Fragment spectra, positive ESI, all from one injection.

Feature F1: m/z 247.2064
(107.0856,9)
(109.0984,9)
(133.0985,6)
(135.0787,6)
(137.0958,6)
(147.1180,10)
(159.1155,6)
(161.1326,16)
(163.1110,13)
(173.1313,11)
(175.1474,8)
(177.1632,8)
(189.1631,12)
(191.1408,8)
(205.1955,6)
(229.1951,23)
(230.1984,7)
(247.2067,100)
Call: Ion formula C17H27O+; adduct and structure open. Estimated probability 0.99. RT 6.8 min.
Possible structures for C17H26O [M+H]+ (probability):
5% CC(=O)CC1=CCC23CC1C(C)(C)C2CCC3C
4% C=C1CCC23CC1C(C)(C)C2C(C(C)=O)CC3C
4% CC(=O)C=C1C2CCC3C2C(C)(C)CCCC13C
3% Acetylcedrene, CC(=O)C1=C(C)C2CC3(C1)C(C)CCC3C2(C)C
84% something else
Peak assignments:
107.0856 = C8H11+
133.0985 = C10H13+
135.0787 = C9H11O+
137.0958 = C9H13O+
159.1155 = C12H15+ (C5H12O lost)
161.1326 = C12H17+ (C5H10O lost)
163.1110 = C11H15O+ (C6H12 lost)
173.1313 = C13H17+ (C4H10O lost)
175.1474 = C13H19+ (C4H8O lost)
177.1632 = C13H21+ (C4H6O lost)
189.1631 = C14H21+ (C3H6O lost)
191.1408 = C13H19O+ (C4H8 lost)
205.1955 = C15H25+ (C2H2O lost)
229.1951 = C17H25+ (H2O lost)
247.2067 = C17H27O+ (precursor)

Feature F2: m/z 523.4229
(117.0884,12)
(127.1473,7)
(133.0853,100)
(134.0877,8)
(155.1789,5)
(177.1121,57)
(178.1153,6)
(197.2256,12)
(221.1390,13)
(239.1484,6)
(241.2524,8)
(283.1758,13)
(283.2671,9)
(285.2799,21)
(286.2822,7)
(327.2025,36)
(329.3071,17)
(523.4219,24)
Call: Ion C28H59O8+, likely [M+H]+ of C28H58O8; structure open. Estimated probability 0.93. RT 7.3 min.
Possible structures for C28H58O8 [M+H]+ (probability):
45% CCCCCCCCCCCCCCOCCOCCOCCOCCOCCOCCOCCO
55% something else
Peak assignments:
117.0884 = C6H13O2+
127.1473 = C9H19+
155.1789 = C11H23+
197.2256 = C14H29+
239.1484 = C10H23O6+
241.2524 = C16H33O+
283.1758 = C12H27O7+
285.2799 = C18H37O2+
327.2025 = C14H31O8+
329.3071 = C20H41O3+
523.4219 = C28H59O8+ (precursor)

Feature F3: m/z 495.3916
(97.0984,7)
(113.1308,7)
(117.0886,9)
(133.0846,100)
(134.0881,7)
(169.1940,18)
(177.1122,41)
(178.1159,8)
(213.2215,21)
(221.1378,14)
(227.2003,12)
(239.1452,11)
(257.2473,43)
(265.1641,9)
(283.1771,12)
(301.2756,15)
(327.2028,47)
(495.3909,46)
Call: Ion C26H55O8+, likely [M+H]+ of C26H54O8; structure open. Estimated probability 0.93. RT 5.6 min.
Possible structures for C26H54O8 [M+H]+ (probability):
30% Dodecylheptaglycol, CCCCCCCCCCCCOCCOCCOCCOCCOCCOCCOCCO
70% something else
Peak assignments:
113.1308 = C8H17+
117.0886 = C6H13O2+
133.0846 = C6H13O3+
169.1940 = C12H25+
213.2215 = C14H29O+
221.1378 = C10H21O5+
227.2003 = C14H27O2+
239.1452 = C10H23O6+
257.2473 = C16H33O2+
265.1641 = C12H25O6+
301.2756 = C18H37O3+
327.2028 = C14H31O8+
495.3909 = C26H55O8+ (precursor)

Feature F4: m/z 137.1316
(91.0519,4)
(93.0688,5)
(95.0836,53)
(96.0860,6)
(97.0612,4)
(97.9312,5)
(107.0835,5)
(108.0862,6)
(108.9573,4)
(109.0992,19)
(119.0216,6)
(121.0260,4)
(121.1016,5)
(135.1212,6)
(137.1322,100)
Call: Ion formula C10H17+; adduct and structure open. Estimated probability 0.91. RT 4.4 min.
Peak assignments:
93.0688 = C7H9+ (C3H8 lost)
95.0836 = C7H11+ (C3H6 lost)
107.0835 = C8H11+ (C2H6 lost)
109.0992 = C8H13+ (C2H4 lost)
121.1016 = C9H13+ (CH4 lost)
137.1322 = C10H17+ (precursor)

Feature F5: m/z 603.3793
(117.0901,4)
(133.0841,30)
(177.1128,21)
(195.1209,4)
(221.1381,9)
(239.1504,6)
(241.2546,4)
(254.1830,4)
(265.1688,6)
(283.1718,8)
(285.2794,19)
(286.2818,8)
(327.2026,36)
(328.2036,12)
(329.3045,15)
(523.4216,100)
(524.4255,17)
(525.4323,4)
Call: Ion C28H59O11S+, likely [M+H]+ of C28H58O11S; structure open. Estimated probability 0.93. RT 6.9 min.
Possible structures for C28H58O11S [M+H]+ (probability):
52% CCCCCCCCCCCCCCOCCOCCOCCOCCOCCOCCOCCOS(=O)(=O)O
48% something else
Peak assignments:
117.0901 = C6H13O2+
133.0841 = C6H13O3+
221.1381 = C10H21O5+
239.1504 = C10H23O6+
285.2794 = C18H37O2+
327.2026 = C14H31O8+
329.3045 = C20H41O3+
523.4216 = C28H59O8+ (SO3 lost)

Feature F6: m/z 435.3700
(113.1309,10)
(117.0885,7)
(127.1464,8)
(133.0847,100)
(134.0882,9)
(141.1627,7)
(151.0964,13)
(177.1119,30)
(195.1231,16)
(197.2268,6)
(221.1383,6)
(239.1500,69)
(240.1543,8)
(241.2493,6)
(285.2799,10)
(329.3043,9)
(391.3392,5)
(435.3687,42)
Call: Ion C24H51O6+, likely [M+H]+ of C24H50O6; structure open. Estimated probability 0.93. RT 7.3 min.
Possible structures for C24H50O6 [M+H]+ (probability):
53% CCCCCCCCCCCCCCOCCOCCOCCOCCOCCO
47% something else
Peak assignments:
113.1309 = C8H17+
117.0885 = C6H13O2+
127.1464 = C9H19+
141.1627 = C10H21+
151.0964 = C6H15O4+
195.1231 = C8H19O5+
197.2268 = C14H29+
239.1500 = C10H23O6+
241.2493 = C16H33O+
285.2799 = C18H37O2+
329.3043 = C20H41O3+
391.3392 = C22H47O5+ (C2H4O lost)
435.3687 = C24H51O6+ (precursor)

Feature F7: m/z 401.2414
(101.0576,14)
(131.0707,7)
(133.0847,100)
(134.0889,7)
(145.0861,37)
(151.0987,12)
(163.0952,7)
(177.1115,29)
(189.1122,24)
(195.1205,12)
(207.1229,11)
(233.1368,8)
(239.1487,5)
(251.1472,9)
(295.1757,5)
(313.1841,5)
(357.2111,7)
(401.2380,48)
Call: Ion C17H37O10+, likely [M+H]+ of C17H36O10; structure open. Estimated probability 0.96. RT 2.2 min.
Peak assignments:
101.0576 = C5H9O2+
131.0707 = C6H11O3+
133.0847 = C6H13O3+
145.0861 = C7H13O3+
163.0952 = C7H15O4+
189.1122 = C9H17O4+
195.1205 = C8H19O5+
207.1229 = C9H19O5+
239.1487 = C10H23O6+
251.1472 = C11H23O6+
295.1757 = C13H27O7+
313.1841 = C13H29O8+ (C4H8O2 lost)
357.2111 = C15H33O9+ (C2H4O lost)
401.2380 = C17H37O10+ (precursor)

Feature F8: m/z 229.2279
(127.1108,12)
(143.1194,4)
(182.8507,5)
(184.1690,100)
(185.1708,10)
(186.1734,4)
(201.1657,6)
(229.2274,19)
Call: Ion C13H29N2O+, likely [M+H]+ of C13H28N2O; structure open. Class: Fatty Acyls. Estimated probability 0.97. RT 3.7 min.
Possible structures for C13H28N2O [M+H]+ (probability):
54% N-[3-(dimethylamino)propyl]octanamide, CCCCCCCC(=O)NCCCN(C)C
46% something else
Peak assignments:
127.1108 = C8H15O+
184.1690 = C11H22NO+ (C2H7N lost)
229.2274 = C13H29N2O+ (precursor)

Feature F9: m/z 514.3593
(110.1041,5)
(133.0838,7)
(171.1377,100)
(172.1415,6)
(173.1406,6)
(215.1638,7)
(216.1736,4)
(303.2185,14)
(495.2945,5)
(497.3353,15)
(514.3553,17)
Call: Ion C24H52NO10+, likely [M+NH4]+ of C24H48O10; structure open. Estimated probability 0.90. RT 4.9 min.
Possible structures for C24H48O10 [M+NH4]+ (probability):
42% CCCCCCCC(=O)OCCOCCOCCOCCOCCOCCOCCOCCO
23% CCCCC(CC)C(=O)OCCOCCOCCOCCOCCOCCOCCOCCO
35% something else
Peak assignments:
133.0838 = C6H13O3+
171.1377 = C10H19O2+
215.1638 = C12H23O3+
216.1736 = C15H22N+
514.3553 = C24H52NO10+ (precursor)

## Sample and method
Source given for the study: Homo sapiens
Mass spectrometer: maXis
Preparation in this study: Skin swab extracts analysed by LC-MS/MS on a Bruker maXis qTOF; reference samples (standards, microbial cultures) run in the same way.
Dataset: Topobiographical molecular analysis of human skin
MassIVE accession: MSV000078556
